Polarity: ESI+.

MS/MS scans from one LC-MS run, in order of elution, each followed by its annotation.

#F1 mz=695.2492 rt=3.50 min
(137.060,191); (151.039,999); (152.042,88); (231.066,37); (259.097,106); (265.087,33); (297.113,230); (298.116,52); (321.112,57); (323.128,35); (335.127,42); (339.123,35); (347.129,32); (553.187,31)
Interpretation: The ion is C40H39O11+. Estimated probability 0.95.

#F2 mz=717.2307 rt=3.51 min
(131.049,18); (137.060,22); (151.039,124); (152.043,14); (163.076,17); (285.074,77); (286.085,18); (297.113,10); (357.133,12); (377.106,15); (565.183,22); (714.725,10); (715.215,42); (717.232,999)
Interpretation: The ion is C40H38NaO11+. This ion alone may not settle the call. Estimated probability 0.93.

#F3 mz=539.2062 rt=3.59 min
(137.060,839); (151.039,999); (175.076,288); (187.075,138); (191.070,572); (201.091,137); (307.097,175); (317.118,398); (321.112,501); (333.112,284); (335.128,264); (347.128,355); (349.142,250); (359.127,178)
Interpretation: Not annotated.
